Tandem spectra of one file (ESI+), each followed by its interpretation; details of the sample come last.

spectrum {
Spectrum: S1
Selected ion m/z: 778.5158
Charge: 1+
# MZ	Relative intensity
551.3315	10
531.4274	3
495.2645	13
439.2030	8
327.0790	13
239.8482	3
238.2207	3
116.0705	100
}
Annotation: Unassigned. Retention time: 0.7 min. Energy setting: 50.

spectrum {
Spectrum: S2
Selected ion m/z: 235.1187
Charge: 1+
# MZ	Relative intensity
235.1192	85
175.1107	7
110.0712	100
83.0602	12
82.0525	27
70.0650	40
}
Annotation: The ion is C11H15N4O2+. Likely class: Carboxylic acids and derivatives. Confidence 1.00. Retention time: 0.7 min. Energy setting: 50.
Fragment ions: 70.0650 C4H8N+ | 83.0602 C4H7N2+ | 110.0712 C5H8N3+ | 235.1192 C11H15N4O2+ precursor

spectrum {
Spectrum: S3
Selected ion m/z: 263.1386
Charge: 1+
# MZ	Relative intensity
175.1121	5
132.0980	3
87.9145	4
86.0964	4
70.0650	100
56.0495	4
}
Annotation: C14H19N2O3+; most likely C14H18N2O3 as [M+H]+. No structure assigned. Confidence 0.96. Retention time: 0.7 min. Energy setting: 50.
Ranked candidates for C14H18N2O3 [M+H]+: Prolylyphenylalanine, O=C(O)C(Cc1ccccc1)NC(=O)C1CCCN1 0.16 | other 0.84
Fragment ions: 56.0495 C3H6N+ | 70.0650 C4H8N+ | 86.0964 C5H12N+ | 175.1121 C12H15O+

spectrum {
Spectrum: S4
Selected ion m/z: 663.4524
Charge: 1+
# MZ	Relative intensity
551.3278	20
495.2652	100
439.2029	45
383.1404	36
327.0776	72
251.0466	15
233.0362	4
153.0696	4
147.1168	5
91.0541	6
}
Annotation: Unassigned. Retention time: 0.7 min. Energy setting: 50.

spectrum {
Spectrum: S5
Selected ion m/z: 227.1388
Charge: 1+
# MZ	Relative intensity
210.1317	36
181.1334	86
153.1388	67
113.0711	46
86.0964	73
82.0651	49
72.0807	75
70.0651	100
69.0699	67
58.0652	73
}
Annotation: C11H19N2O3+; most likely C11H18N2O3 as [M+H]+. No structure assigned. Likely class: Carboxylic acids and derivatives. Confidence 0.93. Retention time: 0.7 min. Energy setting: 50.
Ranked candidates for C11H18N2O3 [M+H]+: cyclo(L-Leu-L-4-Hyp), CC(C)CC1NC(=O)C2CC(O)CN2C1=O 0.12 | CC(C)CC1NC(=O)C2C(O)CCN2C1=O 0.10 | CCC(C)C1NC(=O)C2C(O)CCN2C1=O 0.07 | CCC(C)C1NC(=O)C2CCC(O)N2C1=O 0.04 | Staphyloamide A, CCC(C)C1NC(=O)C2(O)CCCN2C1=O 0.04 | other 0.63
Fragment ions: 58.0652 C3H8N+ | 69.0699 C5H9+ | 70.0651 C4H8N+ | 72.0807 C4H10N+ | 82.0651 C5H8N+ | 86.0964 C5H12N+ | 113.0711 C5H9N2O+ | 153.1388 C9H17N2+ | 181.1334 C10H17N2O+

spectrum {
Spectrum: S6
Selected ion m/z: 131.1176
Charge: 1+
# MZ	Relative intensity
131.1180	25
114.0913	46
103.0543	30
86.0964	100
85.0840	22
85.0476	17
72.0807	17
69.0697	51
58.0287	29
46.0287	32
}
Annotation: C6H15N2O+; most likely C6H14N2O as [M+H]+. No structure assigned. Likely class: Carboxylic acids and derivatives. Confidence 0.97. Retention time: 0.7 min. Energy setting: 50.
Ranked candidates for C6H14N2O [M+H]+: N-(5-aminopentyl)formamide, NCCCCCNC=O 0.45 | other 0.55
Fragment ions: 46.0287 CH4NO+ | 58.0287 C2H4NO+ | 69.0697 C5H9+ | 72.0807 C4H10N+ | 86.0964 C5H12N+ | 114.0913 C6H12NO+ | 131.1180 C6H15N2O+ precursor

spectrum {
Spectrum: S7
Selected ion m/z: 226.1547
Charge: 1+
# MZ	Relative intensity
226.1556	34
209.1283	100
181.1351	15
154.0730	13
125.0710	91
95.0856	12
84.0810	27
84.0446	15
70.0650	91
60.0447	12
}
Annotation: The ion is C11H20N3O2+. Likely class: Carboxylic acids and derivatives. Confidence 0.99. Retention time: 0.7 min. Energy setting: 50.
Fragment ions: 60.0447 C2H6NO+ | 70.0650 C4H8N+ | 84.0446 C4H6NO+ | 84.0810 C5H10N+ | 95.0856 C7H11+ | 125.0710 C6H9N2O+ | 154.0730 C7H10N2O2+• | 209.1283 C11H17N2O2+ | 226.1556 C11H20N3O2+ precursor

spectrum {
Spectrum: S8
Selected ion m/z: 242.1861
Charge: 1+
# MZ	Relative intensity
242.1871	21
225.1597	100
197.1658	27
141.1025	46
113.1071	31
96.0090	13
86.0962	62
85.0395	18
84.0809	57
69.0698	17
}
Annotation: The ion is C12H24N3O2+. Confidence 0.98. Retention time: 0.7 min. Energy setting: 50.
Fragment ions: 69.0698 C5H9+ | 84.0809 C5H10N+ | 85.0395 C3H5N2O+ | 86.0962 C5H12N+ | 113.1071 C6H13N2+ | 141.1025 C7H13N2O+ | 225.1597 C12H21N2O2+ | 242.1871 C12H24N3O2+ precursor

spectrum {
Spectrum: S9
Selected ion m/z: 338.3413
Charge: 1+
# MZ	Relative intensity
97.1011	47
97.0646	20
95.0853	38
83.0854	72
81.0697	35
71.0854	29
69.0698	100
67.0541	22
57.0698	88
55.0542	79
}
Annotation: Lipid FA 22:1 amide (C22H43NO, [M+H]+), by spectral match. The chain is known only by its carbons and double bonds. (fatty acid amide). Retention time: 0.7 min. Energy setting: 50.
Fragment ions: 55.0542 C4H7+ | 57.0698 C4H9+ | 67.0541 C5H7+ | 69.0698 C5H9+ | 71.0854 C5H11+ | 81.0697 C6H9+ | 83.0854 C6H11+ | 95.0853 C7H11+ | 97.0646 C6H9O+ | 97.1011 C7H13+

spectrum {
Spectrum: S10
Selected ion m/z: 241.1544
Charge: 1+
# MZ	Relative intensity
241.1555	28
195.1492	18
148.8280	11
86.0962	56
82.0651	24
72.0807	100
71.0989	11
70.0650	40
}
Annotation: The ion is C12H21N2O3+. Likely class: Carboxylic acids and derivatives. Confidence 1.00. Retention time: 0.7 min. Energy setting: 50.
Fragment ions: 70.0650 C4H8N+ | 72.0807 C4H10N+ | 82.0651 C5H8N+ | 86.0962 C5H12N+ | 195.1492 C11H19N2O+ | 241.1555 C12H21N2O3+ precursor

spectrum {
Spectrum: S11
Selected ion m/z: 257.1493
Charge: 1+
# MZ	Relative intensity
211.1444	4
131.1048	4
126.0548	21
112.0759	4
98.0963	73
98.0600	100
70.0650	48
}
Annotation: C12H21N2O4+; most likely C12H20N2O4 as [M+H]+. No structure assigned. Likely class: Carboxylic acids and derivatives. Confidence 0.75. Retention time: 0.7 min. Energy setting: 50.
Ranked candidates for C12H20N2O4 [M+H]+: CCC(C)C(NC(=O)CN1CCCC1=O)C(=O)O 0.10 | CC(C)CC(NC(=O)C1CCCN1C=O)C(=O)O (in silico) 0.06 | CCC(C)C(NC(=O)C1CCCN1C=O)C(=O)O (in silico) 0.05 | CC(C)CC(NC(=O)CN1CCCC1=O)C(=O)O 0.03 | other 0.76
Fragment ions: 70.0650 C4H8N+ | 98.0600 C5H8NO+ | 98.0963 C6H12N+ | 112.0759 C6H10NO+ | 126.0548 C6H8NO2+ | 211.1444 C11H19N2O2+

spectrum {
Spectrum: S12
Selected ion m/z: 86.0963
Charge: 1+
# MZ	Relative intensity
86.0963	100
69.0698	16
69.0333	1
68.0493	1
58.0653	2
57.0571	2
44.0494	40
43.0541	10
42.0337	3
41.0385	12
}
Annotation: The ion is C5H12N+. Confidence 1.00. Retention time: 0.7 min. Energy setting: 50.
Fragment ions: 41.0385 C3H5+ | 42.0337 C2H4N+ | 43.0541 C3H7+ | 44.0494 C2H6N+ | 58.0653 C3H8N+ | 69.0698 C5H9+ | 86.0963 C5H12N+ precursor

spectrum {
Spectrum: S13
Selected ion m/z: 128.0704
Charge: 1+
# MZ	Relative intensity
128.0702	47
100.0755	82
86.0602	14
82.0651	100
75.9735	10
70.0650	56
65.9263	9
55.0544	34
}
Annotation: The ion is C6H10NO2+. Confidence 0.99. Retention time: 0.7 min. Energy setting: 50.
Ranked candidates for C6H9NO2 [M+H]+: 5,6,7,7a-tetrahydro-3H-pyrrolo[1,2-c][1,3]oxazol-1-one, O=C1OCN2CCCC12 0.21 | other 0.79
Fragment ions: 55.0544 C4H7+ | 70.0650 C4H8N+ | 82.0651 C5H8N+ | 86.0602 C4H8NO+ | 100.0755 C5H10NO+ | 128.0702 C6H10NO2+ precursor

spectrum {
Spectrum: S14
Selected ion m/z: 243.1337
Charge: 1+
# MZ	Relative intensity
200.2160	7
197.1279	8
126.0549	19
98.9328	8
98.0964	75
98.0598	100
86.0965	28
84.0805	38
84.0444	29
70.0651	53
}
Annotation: The ion is C11H19N2O4+. Confidence 0.99. Retention time: 0.7 min. Energy setting: 50.
Fragment ions: 70.0651 C4H8N+ | 84.0444 C4H6NO+ | 84.0805 C5H10N+ | 86.0965 C5H12N+ | 98.0598 C5H8NO+ | 98.0964 C6H12N+ | 126.0549 C6H8NO2+ | 197.1279 C10H17N2O2+

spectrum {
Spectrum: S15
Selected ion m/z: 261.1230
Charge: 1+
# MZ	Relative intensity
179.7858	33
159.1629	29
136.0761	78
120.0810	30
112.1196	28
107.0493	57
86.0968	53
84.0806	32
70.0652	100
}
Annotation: [M+H]+ of C14H16N2O3: cyclo(tyrosyl-prolyl), O=C1NC(Cc2ccc(O)cc2)C(=O)N2CCCC12, or an isomer much like it. Likely class: Carboxylic acids and derivatives. Confidence 0.91. Retention time: 0.7 min. Energy setting: 50.
Ranked candidates for C14H16N2O3 [M+H]+: cyclo(tyrosyl-prolyl), O=C1NC(Cc2ccc(O)cc2)C(=O)N2CCCC12 0.34 | O=C1NC2CCCN(C2=O)C1Cc1ccc(O)cc1 0.07 | other 0.59
Fragment ions: 70.0652 C4H8N+ | 84.0806 C5H10N+ | 86.0968 C5H12N+ | 107.0493 C7H7O+ | 120.0810 C8H10N+ | 136.0761 C8H10NO+

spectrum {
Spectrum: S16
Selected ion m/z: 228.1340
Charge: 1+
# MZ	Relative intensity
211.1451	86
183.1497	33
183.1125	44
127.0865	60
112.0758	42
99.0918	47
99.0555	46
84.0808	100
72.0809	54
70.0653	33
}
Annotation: The ion is C10H18N3O3+. Another ion of the same compound would help confirm this. Confidence 0.97. Retention time: 0.7 min. Energy setting: 50.
Fragment ions: 70.0653 C4H8N+ | 72.0809 C4H10N+ | 84.0808 C5H10N+ | 99.0555 C4H7N2O+ | 99.0918 C5H11N2+ | 112.0758 C6H10NO+ | 127.0865 C6H11N2O+ | 183.1125 C9H15N2O2+

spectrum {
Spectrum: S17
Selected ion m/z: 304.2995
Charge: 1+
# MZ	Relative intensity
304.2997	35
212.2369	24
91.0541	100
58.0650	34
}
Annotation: [M]+ of C21H38N: Benzododecinium, CCCCCCCCCCCC[N+](C)(C)Cc1ccccc1, or an isomer much like it. Likely class: Benzene and substituted derivatives. Confidence 0.97. Retention time: 0.7 min. Energy setting: 50.
Ranked candidates for C21H38N [M]+: Benzododecinium, CCCCCCCCCCCC[N+](C)(C)Cc1ccccc1 0.97 | other 0.03
Fragment ions: 58.0650 C3H8N+ | 91.0541 C7H7+ | 212.2369 C14H30N+ | 304.2997 C21H38N+ precursor

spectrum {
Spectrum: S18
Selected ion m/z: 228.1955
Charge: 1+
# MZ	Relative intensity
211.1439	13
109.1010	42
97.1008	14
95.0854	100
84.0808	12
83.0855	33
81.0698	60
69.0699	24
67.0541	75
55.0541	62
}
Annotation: C13H26NO2+; most likely C13H25NO2 as [M+H]+. No structure assigned. Confidence 0.91. Retention time: 0.7 min. Energy setting: 50.
Ranked candidates for C13H25NO2 [M+H]+: 13-aminotridec-8-enoic acid, NCCCCC=CCCCCCCC(=O)O 0.29 | 2-aminotridec-12-enoic acid, C=CCCCCCCCCCC(N)C(=O)O 0.04 | 12-oxotridecanamide, CC(=O)CCCCCCCCCCC(N)=O 0.03 | other 0.64
Fragment ions: 55.0541 C4H7+ | 67.0541 C5H7+ | 69.0699 C5H9+ | 81.0698 C6H9+ | 83.0855 C6H11+ | 84.0808 C5H10N+ | 95.0854 C7H11+ | 97.1008 C7H13+ | 109.1010 C8H13+

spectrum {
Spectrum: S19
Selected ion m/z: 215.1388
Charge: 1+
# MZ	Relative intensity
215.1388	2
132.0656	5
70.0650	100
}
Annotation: [M+H]+ of C10H18N2O3. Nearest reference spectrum H-Pro-Val-OH, CC(C)C(NC(=O)C1CCCN1)C(=O)O; the fit is partial, so an isomer is as likely. Compound class: Carboxylic acids and derivatives. Retention time: 0.7 min. Energy setting: 50.
Fragment ions: 70.0650 C4H8N+ | 215.1388 C10H19N2O3+ precursor

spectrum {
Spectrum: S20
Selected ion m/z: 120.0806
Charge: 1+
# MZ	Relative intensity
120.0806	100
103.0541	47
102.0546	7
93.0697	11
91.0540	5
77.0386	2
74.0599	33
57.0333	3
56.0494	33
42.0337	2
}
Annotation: The ion is C8H10N+. Possibly formed in the source. Confidence 1.00. Retention time: 0.7 min. Energy setting: 50.
Fragment ions: 42.0337 C2H4N+ | 56.0494 C3H6N+ | 77.0386 C6H5+ | 91.0540 C7H7+ | 93.0697 C7H9+ | 103.0541 C8H7+ | 120.0806 C8H10N+ precursor

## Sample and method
Organism or sample type: Escherichia coli
MS platform: Thermo Orbitrap Exploris 240
Time: 2 h
Strain: clinical isolate
Material: culture supernatant
Treatment: untreated growth control
This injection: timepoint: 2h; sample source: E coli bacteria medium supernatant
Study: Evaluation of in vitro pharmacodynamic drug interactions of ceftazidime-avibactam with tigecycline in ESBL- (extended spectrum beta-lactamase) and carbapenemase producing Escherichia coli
